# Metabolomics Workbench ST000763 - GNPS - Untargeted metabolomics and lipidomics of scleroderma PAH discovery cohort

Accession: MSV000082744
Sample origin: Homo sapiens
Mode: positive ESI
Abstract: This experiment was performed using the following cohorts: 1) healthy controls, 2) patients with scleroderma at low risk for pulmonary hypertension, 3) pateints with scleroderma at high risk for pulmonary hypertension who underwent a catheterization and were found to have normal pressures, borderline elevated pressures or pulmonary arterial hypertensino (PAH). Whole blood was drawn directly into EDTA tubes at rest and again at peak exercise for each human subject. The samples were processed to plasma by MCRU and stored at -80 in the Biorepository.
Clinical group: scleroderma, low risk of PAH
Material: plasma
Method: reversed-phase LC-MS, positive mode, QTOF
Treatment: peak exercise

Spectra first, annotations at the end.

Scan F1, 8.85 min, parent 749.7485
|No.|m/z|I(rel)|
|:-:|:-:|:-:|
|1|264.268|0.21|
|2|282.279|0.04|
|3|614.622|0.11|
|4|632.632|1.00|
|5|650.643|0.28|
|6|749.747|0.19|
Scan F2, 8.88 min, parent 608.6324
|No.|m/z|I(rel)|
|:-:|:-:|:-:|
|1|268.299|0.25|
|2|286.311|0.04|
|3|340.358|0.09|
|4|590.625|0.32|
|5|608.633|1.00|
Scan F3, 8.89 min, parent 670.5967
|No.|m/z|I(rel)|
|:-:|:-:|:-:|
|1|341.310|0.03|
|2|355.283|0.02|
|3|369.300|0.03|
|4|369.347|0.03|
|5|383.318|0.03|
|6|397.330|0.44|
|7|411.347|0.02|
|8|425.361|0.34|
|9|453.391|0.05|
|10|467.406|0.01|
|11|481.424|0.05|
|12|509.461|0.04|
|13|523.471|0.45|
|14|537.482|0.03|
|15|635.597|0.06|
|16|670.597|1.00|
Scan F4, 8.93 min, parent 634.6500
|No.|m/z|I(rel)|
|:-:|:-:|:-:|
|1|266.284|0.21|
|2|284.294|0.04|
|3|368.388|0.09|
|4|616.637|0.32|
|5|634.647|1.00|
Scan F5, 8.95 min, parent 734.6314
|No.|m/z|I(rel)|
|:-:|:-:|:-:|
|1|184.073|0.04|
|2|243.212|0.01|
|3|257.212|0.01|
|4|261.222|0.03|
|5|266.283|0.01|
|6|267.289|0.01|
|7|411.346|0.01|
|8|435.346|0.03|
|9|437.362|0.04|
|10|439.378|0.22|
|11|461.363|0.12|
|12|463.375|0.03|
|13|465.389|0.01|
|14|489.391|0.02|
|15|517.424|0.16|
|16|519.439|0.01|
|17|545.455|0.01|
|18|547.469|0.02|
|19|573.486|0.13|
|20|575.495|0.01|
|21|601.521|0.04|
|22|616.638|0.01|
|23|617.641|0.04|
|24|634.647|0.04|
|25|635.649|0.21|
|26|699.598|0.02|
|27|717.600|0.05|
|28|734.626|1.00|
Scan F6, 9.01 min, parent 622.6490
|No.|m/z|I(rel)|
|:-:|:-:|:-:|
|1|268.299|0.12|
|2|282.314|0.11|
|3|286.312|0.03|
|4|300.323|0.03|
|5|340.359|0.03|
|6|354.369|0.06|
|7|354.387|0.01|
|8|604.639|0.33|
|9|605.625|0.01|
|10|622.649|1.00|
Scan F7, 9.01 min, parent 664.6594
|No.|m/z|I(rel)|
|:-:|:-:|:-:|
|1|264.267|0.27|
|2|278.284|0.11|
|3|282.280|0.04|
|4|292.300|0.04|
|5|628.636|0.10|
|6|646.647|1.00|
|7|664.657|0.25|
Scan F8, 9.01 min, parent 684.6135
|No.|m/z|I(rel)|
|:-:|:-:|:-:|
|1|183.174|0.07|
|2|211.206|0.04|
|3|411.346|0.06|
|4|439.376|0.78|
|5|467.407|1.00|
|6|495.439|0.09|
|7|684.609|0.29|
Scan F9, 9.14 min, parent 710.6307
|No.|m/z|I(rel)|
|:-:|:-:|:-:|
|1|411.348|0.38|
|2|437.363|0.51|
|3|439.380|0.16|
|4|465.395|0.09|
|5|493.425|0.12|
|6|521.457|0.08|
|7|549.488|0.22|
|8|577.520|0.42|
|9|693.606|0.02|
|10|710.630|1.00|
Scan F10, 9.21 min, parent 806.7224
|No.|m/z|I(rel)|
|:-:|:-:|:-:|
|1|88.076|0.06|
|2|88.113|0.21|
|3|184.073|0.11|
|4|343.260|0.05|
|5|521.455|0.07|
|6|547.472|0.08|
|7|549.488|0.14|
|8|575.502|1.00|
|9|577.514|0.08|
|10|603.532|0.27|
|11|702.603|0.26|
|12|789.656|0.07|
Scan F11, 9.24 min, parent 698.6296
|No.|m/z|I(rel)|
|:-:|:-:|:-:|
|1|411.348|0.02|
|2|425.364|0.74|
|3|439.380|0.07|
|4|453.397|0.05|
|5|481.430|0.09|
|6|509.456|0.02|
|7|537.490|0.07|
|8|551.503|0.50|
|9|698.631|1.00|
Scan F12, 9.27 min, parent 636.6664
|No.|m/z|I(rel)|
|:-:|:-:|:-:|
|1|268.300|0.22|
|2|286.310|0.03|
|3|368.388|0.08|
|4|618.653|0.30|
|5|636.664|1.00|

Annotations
F1 (749.7485): [M+NH4]+ of Cer 48:2;O2, C48H93NO3.
Fragment ions: 264.268 = C18H34N+; 282.279 = C18H36NO+; 632.632 = C42H82NO2+; 650.643 = C42H84NO3+ (C6H13N lost); 749.747 = C48H97N2O3+ precursor
F2 (608.6324): C40H82NO2+; most likely C40H81NO2 as [M+H]+. No structure assigned. Likely class: Fatty Acyls.
Candidates for C40H81NO2 [M+H]+, with the chance of each: N-[(2S,3R)-3-hydroxyoctadecan-2-yl]docosanamide, CCCCCCCCCCCCCCCCCCCCCC(=O)NC(C)C(O)CCCCCCCCCCCCCCC (30%); CCCCCCCCCCCCCCCCCCCCCC(=O)NC(CO)CCCCCCCCCCCCCCCC (in silico) (5%); not listed (65%)
Fragment ions: 268.299 = C18H38N+; 286.311 = C18H40NO+; 340.358 = C22H46NO+; 590.625 = C40H80NO+ (H2O lost); 608.633 = C40H82NO2+ precursor
F3 (670.5967): Lipid: TG 37:0 (C40H76O6, [M+NH4]+). Only the total of carbons and double bonds is known.
Fragment ions: 355.283 = C21H39O4+; 369.300 = C22H41O4+; 383.318 = C23H43O4+; 397.330 = C24H45O4+; 411.347 = C25H47O4+; 425.361 = C26H49O4+; 453.391 = C28H53O4+; 481.424 = C30H57O4+; 523.471 = C33H63O4+; 670.597 = C40H80NO6+ precursor
F4 (634.6500): The ion is C42H84NO2+.
Fragment ions: 266.284 = C18H36N+; 284.294 = C18H38NO+; 368.388 = C24H50NO+; 616.637 = C42H82NO+ (H2O lost); 634.647 = C42H84NO2+ precursor
F5 (734.6314): triacylglycerol; TG 42:3; C45H80O6; [M+NH4]+. Only the total of carbons and double bonds is known.
Fragment ions: 261.222 = C18H29O+; 266.283 = C18H36N+; 435.346 = C27H47O4+; 437.362 = C27H49O4+; 439.378 = C27H51O4+; 461.363 = C29H49O4+; 517.424 = C33H57O4+; 545.455 = C35H61O4+; 573.486 = C37H65O4+; 601.521 = C39H69O4+; 616.638 = C42H82NO+; 634.647 = C42H84NO2+ (C3O4 lost); 717.600 = C45H81O6+ (NH3 lost); 734.626 = C45H84NO6+ precursor
F6 (622.6490): The ion is C41H84NO2+.
Fragment ions: 268.299 = C18H38N+; 282.314 = C19H40N+; 286.312 = C18H40NO+; 340.359 = C22H46NO+; 604.639 = C41H82NO+ (H2O lost); 622.649 = C41H84NO2+ precursor
F7 (664.6594): C43H86NO3+; most likely C43H85NO3 as [M+H]+. No structure assigned. Likely class: Sphingolipids.
Fragment ions: 264.267 = C18H34N+; 278.284 = C19H36N+; 292.300 = C20H38N+; 628.636 = C43H82NO+ (2 H2O lost); 646.647 = C43H84NO2+ (H2O lost); 664.657 = C43H86NO3+ precursor
F8 (684.6135): Level 3: TG 38:0 | C41H78O6 | [M+NH4]+.
Fragment ions: 183.174 = C12H23O+; 411.346 = C25H47O4+; 495.439 = C31H59O4+; 684.609 = C41H82NO6+ precursor
F9 (710.6307): [M+NH4]+ of TG 40:1, C43H80O6 (rule-based lipid annotation).
Fragment ions: 411.348 = C25H47O4+; 437.363 = C27H49O4+; 439.380 = C27H51O4+; 465.395 = C29H53O4+; 493.425 = C31H57O4+; 521.457 = C33H61O4+; 549.488 = C35H65O4+; 577.520 = C37H69O4+; 710.630 = C43H84NO6+ precursor
F10 (806.7224): The ion is C50H96NO6+. Likely class: Glycerolipids.
Fragment ions: 184.073 = C9H12O4+•; 521.455 = C33H61O4+; 547.472 = C35H63O4+; 549.488 = C35H65O4+; 575.502 = C37H67O4+; 603.532 = C39H71O4+
F11 (698.6296): [M+NH4]+ of TG 39:0, C42H80O6 (rule-based lipid annotation).
Fragment ions: 425.364 = C26H49O4+; 439.380 = C27H51O4+; 537.490 = C34H65O4+; 551.503 = C35H67O4+; 698.631 = C42H84NO6+ precursor
F12 (636.6664): The ion is C42H86NO2+.
Fragment ions: 268.300 = C18H38N+; 286.310 = C18H40NO+; 368.388 = C24H50NO+; 618.653 = C42H84NO+ (H2O lost); 636.664 = C42H86NO2+ precursor
